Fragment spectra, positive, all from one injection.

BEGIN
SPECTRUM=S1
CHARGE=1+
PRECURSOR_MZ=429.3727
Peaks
81.070, Intensität 3.0
85.028, Intensität 7.8 "C4H5O2+"
109.101, Intensität 2.2
115.037, Intensität 9.0
149.096, Intensität 100.0 "C10H13O+"
150.100, Intensität 14.3
151.076, Intensität 3.4
429.375, Intensität 3.3 "C29H49O2+ (precursor)"
END
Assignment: Composition C29H49O2+; not identified further. This ion alone may not settle the call. RT 5.8 min.

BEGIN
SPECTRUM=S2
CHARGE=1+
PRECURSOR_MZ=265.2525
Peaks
55.055, Intensität 36.2 "C4H7+"
69.070, Intensität 50.3 "C5H9+ (C13H24O lost)"
81.070, Intensität 58.5 "C6H9+ (C12H24O lost)"
83.086, Intensität 65.7 "C6H11+ (C12H22O lost)"
95.086, Intensität 62.8 "C7H11+ (C11H22O lost)"
97.101, Intensität 45.8 "C7H13+ (C11H20O lost)"
98.984, Intensität 25.4
109.101, Intensität 47.6 "C8H13+ (C10H20O lost)"
121.101, Intensität 46.3 "C9H13+ (C9H20O lost)"
135.117, Intensität 44.6 "C10H15+ (C8H18O lost)"
149.133, Intensität 33.1 "C11H17+ (C7H16O lost)"
163.148, Intensität 23.7 "C12H19+ (C6H14O lost)"
247.242, Intensität 56.2 "C18H31+ (H2O lost)"
265.253, Intensität 100.0 "C18H33O+ (precursor)"
END
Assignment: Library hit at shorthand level: FA 18:1 | C18H34O2 | [M+H-H2O]+. Class: fatty acid. RT 6.0 min.

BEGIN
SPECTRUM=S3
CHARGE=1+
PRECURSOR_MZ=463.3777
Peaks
69.070, Intensität 3.9
81.070, Intensität 6.1 "C6H9+"
95.086, Intensität 4.9 "C7H11+"
109.101, Intensität 3.2
137.096, Intensität 2.3
149.096, Intensität 27.7 "C10H13O+"
150.100, Intensität 3.0
164.083, Intensität 3.9
165.091, Intensität 100.0 "C10H13O2+"
166.094, Intensität 14.2
189.128, Intensität 4.2 "C13H17O+"
205.123, Intensität 7.2 "C13H17O2+"
426.350, Intensität 2.2
427.356, Intensität 2.4
END
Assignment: Composition C29H51O4+; not identified further. Likely class: Prenol lipids. RT 6.0 min.

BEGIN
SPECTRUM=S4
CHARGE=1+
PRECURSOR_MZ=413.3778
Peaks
119.086, Intensität 5.0 "C9H11+"
149.096, Intensität 100.0 "C10H13O+"
150.100, Intensität 9.7
175.112, Intensität 9.3 "C12H15O+"
189.128, Intensität 90.5 "C13H17O+"
190.131, Intensität 12.2
203.143, Intensität 7.3 "C14H19O+"
413.378, Intensität 5.8 "C29H49O+ (precursor)"
END
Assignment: Composition C29H49O+; not identified further. Likely class: Prenol lipids. RT 6.6 min.

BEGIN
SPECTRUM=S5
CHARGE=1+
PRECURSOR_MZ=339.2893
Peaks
55.055, Intensität 17.2 "C4H7+"
57.070, Intensität 19.1 "C4H9+"
67.055, Intensität 21.2 "C5H7+"
69.070, Intensität 32.8 "C5H9+"
81.070, Intensität 33.3 "C6H9+"
83.086, Intensität 38.9 "C6H11+"
93.070, Intensität 15.3 "C7H9+"
95.086, Intensität 38.9 "C7H11+"
97.101, Intensität 24.2 "C7H13+"
109.101, Intensität 20.0 "C8H13+"
121.102, Intensität 22.8 "C9H13+"
135.117, Intensität 23.9 "C10H15+"
265.253, Intensität 21.8 "C18H33O+ (C3H6O2 lost)"
339.289, Intensität 100.0 "C21H39O3+ (precursor)"
END
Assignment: C21H39O3+; most likely C21H40O4 as [M+H-H2O]+. No structure assigned. Likely class: Glycerolipids. RT 6.7 min.

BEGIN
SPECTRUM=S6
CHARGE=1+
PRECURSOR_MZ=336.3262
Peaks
55.055, Intensität 27.4 "C4H7+"
57.070, Intensität 38.2 "C4H9+"
67.055, Intensität 39.8 "C5H7+"
69.070, Intensität 75.4 "C5H9+"
81.070, Intensität 92.7 "C6H9+"
83.086, Intensität 74.9 "C6H11+"
95.086, Intensität 100.0 "C7H11+"
97.101, Intensität 64.1 "C7H13+"
109.101, Intensität 69.6 "C8H13+"
111.117, Intensität 25.6 "C8H15+"
121.101, Intensität 31.0 "C9H13+"
123.117, Intensität 34.0 "C9H15+"
135.117, Intensität 31.6 "C10H15+"
319.300, Intensität 53.2 "C22H39O+ (NH3 lost)"
END
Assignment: Composition C22H42NO+; not identified further. RT 6.7 min.

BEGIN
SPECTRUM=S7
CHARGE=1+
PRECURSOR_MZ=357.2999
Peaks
57.070, Intensität 38.4 "C4H9+"
67.055, Intensität 43.2 "C5H7+"
69.070, Intensität 77.0 "C5H9+"
81.070, Intensität 73.4 "C6H9+"
83.086, Intensität 72.7 "C6H11+"
95.086, Intensität 90.7 "C7H11+"
97.101, Intensität 45.1 "C7H13+"
109.101, Intensität 65.7 "C8H13+"
121.101, Intensität 100.0 "C9H13+"
135.117, Intensität 86.8 "C10H15+"
149.133, Intensität 39.8 "C11H17+"
247.242, Intensität 62.6 "C18H31+ (C3H10O4 lost)"
265.253, Intensität 74.2 "C18H33O+ (C3H8O3 lost)"
339.289, Intensität 78.0 "C21H39O3+ (H2O lost)"
END
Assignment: Lipid MG 18:1 (C21H40O4, [M+H]+); chains and positions are not fixed. RT 6.8 min.

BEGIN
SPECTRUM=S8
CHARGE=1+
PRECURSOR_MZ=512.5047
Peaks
57.070, Intensität 3.7
71.086, Intensität 4.7 "C5H11+"
85.101, Intensität 3.3
88.076, Intensität 16.5 "C4H10NO+"
89.060, Intensität 3.2
90.977, Intensität 6.1
102.091, Intensität 12.6 "C5H12NO+"
133.086, Intensität 5.1
256.263, Intensität 100.0 "C16H34NO+"
257.267, Intensität 17.2
274.275, Intensität 6.7 "C16H36NO2+"
283.263, Intensität 90.2 "C18H35O2+"
284.266, Intensität 17.9
512.505, Intensität 50.6 "C32H66NO3+ (precursor)"
END
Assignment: Composition C32H66NO3+; not identified further. RT 6.8 min.

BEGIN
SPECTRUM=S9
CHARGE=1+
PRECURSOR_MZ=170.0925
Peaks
56.050, Intensität 19.1 "C3H6N+ (C4H6N2O2 lost)"
59.061, Intensität 57.5 "C2H7N2+ (C5H5NO2 lost)"
70.065, Intensität 19.6 "C4H8N+ (C3H4N2O2 lost)"
72.045, Intensität 25.0 "C3H6NO+ (C4H6N2O lost)"
83.061, Intensität 63.9 "C4H7N2+ (C3H5NO2 lost)"
89.071, Intensität 25.0 "C3H9N2O+ (C4H3NO lost)"
97.076, Intensität 19.5 "C5H9N2+ (C2H3NO2 lost)"
98.071, Intensität 19.2 "C4H8N3+ (C3H4O2 lost)"
111.092, Intensität 55.1 "C6H11N2+ (CHNO2 lost)"
112.087, Intensität 18.3 "C5H10N3+ (C2H2O2 lost)"
124.087, Intensität 100.0 "C6H10N3+ (CH2O2 lost)"
125.071, Intensität 20.5 "C6H9N2O+ (CH3NO lost)"
126.103, Intensität 17.3 "C6H12N3+ (CO2 lost)"
152.119, Intensität 20.0
END
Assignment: C7H12N3O2+; most likely C7H11N3O2 as [M+H]+. No structure assigned. RT 8.1 min.
Chance of each structure: 1-Methyl-L-histidine, Cn1cnc(CC(N)C(=O)O)c1 as [M+H]+: 6%; 3-methylhistidine, C[n+]1c[nH]cc1CC(N)C(=O)O as [M+H]+: 6%; 2-(1H-imidazol-5-ylmethylamino)propanoic acid, CC(NCc1cnc[nH]1)C(=O)O as [M+H]+: 4%; none of these: 84%

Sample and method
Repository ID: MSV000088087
